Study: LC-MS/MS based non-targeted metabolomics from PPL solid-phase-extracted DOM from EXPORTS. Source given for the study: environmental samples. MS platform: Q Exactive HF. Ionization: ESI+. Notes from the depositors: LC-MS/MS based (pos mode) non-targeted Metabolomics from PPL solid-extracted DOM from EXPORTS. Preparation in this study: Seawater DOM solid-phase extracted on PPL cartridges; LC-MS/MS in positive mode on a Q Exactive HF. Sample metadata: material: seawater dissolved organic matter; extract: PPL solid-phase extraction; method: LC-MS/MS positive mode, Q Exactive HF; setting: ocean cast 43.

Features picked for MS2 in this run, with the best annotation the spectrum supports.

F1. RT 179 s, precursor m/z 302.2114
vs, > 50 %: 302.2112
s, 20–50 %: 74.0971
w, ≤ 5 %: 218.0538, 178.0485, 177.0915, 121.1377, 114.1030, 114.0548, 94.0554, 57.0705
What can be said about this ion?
The ion is C19H28NO2+.

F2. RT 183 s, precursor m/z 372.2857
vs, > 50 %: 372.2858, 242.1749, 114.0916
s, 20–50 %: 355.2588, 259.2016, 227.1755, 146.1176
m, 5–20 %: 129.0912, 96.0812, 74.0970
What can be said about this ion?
Likely formula C19H37N3O4 ([M+H]+, ion C19H38N3O4+).
Candidates for C19H37N3O4 [M+H]+, with the chance of each: 0.17 COC(=O)CCCCCNC(=O)CCCCCNC(=O)CCCCCN (in silico); 0.83 something else

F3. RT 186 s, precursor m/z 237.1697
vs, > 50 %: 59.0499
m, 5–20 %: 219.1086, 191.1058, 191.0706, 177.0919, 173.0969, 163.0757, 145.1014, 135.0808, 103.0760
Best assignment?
Likely formula C11H24O5 ([M+H]+, ion C11H25O5+).

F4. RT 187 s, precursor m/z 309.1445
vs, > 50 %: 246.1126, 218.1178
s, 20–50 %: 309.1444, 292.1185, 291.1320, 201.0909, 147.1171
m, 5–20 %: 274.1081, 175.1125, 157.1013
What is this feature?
The ion is C15H21N2O5+.

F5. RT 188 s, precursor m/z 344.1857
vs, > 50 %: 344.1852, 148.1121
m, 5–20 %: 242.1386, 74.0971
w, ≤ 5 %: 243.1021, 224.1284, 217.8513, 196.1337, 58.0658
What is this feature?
The ion is C20H26NO4+.

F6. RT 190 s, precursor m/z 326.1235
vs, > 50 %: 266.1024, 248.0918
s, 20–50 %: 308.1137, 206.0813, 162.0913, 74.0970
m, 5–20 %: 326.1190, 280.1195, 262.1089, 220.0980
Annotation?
Likely formula C15H19NO7 ([M+H]+, ion C15H20NO7+).

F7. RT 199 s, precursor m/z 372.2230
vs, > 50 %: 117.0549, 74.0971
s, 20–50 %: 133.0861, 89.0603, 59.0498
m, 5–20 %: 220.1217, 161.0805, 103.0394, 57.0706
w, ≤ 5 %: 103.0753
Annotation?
The ion is C15H34NO9+. Likely class: Carboxylic acids and derivatives.

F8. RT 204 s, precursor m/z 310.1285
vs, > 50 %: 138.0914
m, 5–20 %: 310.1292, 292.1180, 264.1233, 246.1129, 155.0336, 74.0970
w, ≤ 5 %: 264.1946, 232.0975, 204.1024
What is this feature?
The ion is C15H20NO6+.

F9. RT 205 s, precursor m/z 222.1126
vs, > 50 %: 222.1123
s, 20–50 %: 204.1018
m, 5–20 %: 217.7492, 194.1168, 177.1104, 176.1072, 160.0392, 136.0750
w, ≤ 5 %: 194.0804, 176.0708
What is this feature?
The ion is C12H16NO3+.
Candidates for C12H15NO3 [M+H]+, with the chance of each: 0.12 Isobubbialine, O=C1C=C2CC3C(O)CC2(O1)C1CCCN31; 0.07 Butylone, CCC(NC)C(=O)c1ccc2c(c1)OCO2; 0.81 something else

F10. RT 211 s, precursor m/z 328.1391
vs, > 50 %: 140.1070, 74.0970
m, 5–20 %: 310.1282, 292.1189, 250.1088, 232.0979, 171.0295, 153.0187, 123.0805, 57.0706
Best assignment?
The ion is C15H22NO7+.

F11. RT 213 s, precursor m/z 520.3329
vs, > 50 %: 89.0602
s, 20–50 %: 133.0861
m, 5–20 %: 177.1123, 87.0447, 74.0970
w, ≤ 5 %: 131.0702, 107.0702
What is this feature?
The ion is C22H50NO12+.

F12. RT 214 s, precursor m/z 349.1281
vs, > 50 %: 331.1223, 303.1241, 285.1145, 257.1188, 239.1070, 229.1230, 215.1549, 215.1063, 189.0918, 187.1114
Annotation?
Likely formula C18H20O7 ([M+H]+, ion C18H21O7+).

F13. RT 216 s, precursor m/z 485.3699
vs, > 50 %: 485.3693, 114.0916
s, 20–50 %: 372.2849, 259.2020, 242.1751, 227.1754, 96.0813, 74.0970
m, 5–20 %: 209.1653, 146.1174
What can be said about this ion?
Likely formula C25H48N4O5 ([M+H]+, ion C25H49N4O5+).
Candidates for C25H48N4O5 [M+H]+, with the chance of each: 0.21 COC(=O)CCCCCNC(=O)CCCCCNC(=O)CCCCCNC(=O)CCCCCN (in silico); 0.79 something else

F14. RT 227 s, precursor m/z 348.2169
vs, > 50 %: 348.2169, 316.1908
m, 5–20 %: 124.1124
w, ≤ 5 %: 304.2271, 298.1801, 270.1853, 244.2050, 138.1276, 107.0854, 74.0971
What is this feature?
Likely formula C20H29NO4 ([M+H]+, ion C20H30NO4+).

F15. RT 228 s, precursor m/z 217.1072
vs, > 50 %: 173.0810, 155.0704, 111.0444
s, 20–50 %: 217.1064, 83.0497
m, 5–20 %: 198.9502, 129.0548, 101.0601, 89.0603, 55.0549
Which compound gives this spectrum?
Likely formula C10H16O5 ([M+H]+, ion C10H17O5+).
Candidates, with the chance of each: 0.30 Lactone G (AA-DEG), O=C1CCCCC(=O)OCCOCCO1 as [M+H]+; 0.14 bis(2-hydroxyethyl) hexanedioate, O=C(CCCCC(=O)OCCO)OCCO as [M+H-H2O]+; 0.56 something else

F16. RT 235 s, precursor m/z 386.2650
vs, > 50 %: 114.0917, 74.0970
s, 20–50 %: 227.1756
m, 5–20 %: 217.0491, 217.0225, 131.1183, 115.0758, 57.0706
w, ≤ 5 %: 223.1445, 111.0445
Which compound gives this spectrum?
Likely formula C19H35N3O5 ([M+H]+, ion C19H36N3O5+).

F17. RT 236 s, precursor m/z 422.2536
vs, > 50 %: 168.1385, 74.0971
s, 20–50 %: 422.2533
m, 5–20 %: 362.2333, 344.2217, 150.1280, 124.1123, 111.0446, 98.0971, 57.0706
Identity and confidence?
The ion is C23H36NO6+.

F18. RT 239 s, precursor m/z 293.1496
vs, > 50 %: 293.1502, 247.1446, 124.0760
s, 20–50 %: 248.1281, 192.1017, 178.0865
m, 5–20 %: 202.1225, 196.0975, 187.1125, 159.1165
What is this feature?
The ion is C15H21N2O4+.

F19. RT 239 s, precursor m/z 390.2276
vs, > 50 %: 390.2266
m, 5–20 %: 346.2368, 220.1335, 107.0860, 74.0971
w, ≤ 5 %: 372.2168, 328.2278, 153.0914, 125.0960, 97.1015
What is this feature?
The ion is C22H32NO5+.

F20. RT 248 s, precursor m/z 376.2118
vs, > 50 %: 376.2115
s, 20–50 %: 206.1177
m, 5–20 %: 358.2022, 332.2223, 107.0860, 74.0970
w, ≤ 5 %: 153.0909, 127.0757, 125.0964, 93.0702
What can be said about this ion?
The ion is C21H30NO5+.

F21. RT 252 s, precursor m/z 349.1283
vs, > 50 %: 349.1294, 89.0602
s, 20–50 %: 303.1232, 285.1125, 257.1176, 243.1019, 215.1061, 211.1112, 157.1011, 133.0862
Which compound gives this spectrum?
Likely formula C18H20O7 ([M+H]+, ion C18H21O7+).

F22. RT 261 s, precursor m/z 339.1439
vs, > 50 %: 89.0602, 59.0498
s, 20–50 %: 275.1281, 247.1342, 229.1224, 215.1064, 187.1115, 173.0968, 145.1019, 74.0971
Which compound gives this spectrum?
Likely formula C17H22O7 ([M+H]+, ion C17H23O7+).

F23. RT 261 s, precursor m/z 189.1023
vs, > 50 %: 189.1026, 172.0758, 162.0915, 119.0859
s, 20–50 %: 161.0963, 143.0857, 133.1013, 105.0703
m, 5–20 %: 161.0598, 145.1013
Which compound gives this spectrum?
The ion is C11H13N2O+.

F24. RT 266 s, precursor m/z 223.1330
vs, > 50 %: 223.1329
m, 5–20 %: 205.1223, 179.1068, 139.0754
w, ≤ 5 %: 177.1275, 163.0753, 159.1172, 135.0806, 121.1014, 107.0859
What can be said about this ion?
Likely formula C13H18O3 ([M+H]+, ion C13H19O3+).

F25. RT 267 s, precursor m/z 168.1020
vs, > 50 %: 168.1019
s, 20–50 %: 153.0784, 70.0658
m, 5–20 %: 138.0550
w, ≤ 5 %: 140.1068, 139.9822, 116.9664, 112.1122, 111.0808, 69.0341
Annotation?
The ion is C9H14NO2+.

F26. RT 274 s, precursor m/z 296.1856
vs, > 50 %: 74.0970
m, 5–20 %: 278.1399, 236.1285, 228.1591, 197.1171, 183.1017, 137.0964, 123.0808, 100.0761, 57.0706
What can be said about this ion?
The ion is C16H26NO4+.

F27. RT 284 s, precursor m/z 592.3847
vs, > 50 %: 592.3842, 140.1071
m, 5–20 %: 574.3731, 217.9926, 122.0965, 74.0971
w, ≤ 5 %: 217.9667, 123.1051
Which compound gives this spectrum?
The ion is C33H54NO8+.

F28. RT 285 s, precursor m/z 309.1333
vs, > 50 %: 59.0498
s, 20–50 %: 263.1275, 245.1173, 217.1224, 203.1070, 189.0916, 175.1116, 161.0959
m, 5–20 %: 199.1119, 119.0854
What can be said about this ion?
Likely formula C16H20O6 ([M+H]+, ion C16H21O6+).

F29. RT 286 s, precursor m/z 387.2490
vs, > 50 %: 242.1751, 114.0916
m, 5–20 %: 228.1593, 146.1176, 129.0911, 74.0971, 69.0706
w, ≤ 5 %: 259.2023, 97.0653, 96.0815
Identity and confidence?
Likely formula C19H34N2O6 ([M+H]+, ion C19H35N2O6+).
Candidates for C19H34N2O6 [M+H]+, with the chance of each: 0.16 COC(=O)CCCCCNC(=O)CCCCCNC(=O)CCCCC(=O)O (in silico); 0.84 something else

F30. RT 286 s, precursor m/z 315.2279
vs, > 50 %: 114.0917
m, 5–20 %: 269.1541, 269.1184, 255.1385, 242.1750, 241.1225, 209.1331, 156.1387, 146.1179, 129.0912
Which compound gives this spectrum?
Likely formula C16H30N2O4 ([M+H]+, ion C16H31N2O4+).
Candidates for C16H30N2O4 [M+H]+, with the chance of each: 0.11 CC(=O)NCCCCNC(=O)CCCCCCCCC(=O)O (in silico); 0.89 something else

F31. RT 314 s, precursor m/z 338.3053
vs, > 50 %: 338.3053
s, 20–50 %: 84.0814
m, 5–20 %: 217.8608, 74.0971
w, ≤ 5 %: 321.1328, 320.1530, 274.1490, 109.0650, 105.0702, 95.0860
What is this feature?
The ion is C21H40NO2+.

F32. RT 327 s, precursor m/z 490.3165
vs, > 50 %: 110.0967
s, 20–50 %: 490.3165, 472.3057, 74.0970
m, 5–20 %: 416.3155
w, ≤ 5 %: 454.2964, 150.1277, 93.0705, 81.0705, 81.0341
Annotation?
The ion is C28H44NO6+.
Candidates for C28H43NO6 [M+H]+, with the chance of each: 0.14 Borrelidin, CC1CC(C)CC(C)C(O)C(C#N)=CC=CCC(C2CCCC2C(=O)O)OC(=O)CC(O)C(C)C1; 0.86 something else

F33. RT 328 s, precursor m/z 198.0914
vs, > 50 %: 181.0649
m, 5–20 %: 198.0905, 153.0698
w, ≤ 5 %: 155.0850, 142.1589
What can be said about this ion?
The ion is C13H12NO+.

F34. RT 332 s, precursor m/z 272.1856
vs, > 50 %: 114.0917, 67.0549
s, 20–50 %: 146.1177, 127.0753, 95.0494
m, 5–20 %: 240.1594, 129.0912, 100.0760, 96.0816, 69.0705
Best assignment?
Likely formula C14H25NO4 ([M+H]+, ion C14H26NO4+). Likely class: Fatty Acyls.

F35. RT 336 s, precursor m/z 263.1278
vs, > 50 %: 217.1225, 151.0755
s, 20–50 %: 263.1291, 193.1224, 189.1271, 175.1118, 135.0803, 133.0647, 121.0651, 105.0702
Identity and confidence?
The ion is C15H19O4+.

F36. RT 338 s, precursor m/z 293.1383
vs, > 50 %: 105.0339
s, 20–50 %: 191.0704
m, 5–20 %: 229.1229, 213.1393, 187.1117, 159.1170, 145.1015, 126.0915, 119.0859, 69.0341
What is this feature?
Likely formula C16H20O5 ([M+H]+, ion C16H21O5+).

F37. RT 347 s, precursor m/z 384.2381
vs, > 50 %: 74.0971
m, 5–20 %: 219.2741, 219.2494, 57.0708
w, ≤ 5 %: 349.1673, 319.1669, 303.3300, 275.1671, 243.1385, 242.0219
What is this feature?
The ion is C20H34NO6+. This ion alone may not settle the call.

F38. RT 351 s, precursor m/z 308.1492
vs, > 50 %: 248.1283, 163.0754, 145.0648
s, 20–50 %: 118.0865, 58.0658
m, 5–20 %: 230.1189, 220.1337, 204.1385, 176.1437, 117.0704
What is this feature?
Likely formula C16H21NO5 ([M+H]+, ion C16H22NO5+). Likely class: Carboxylic acids and derivatives.
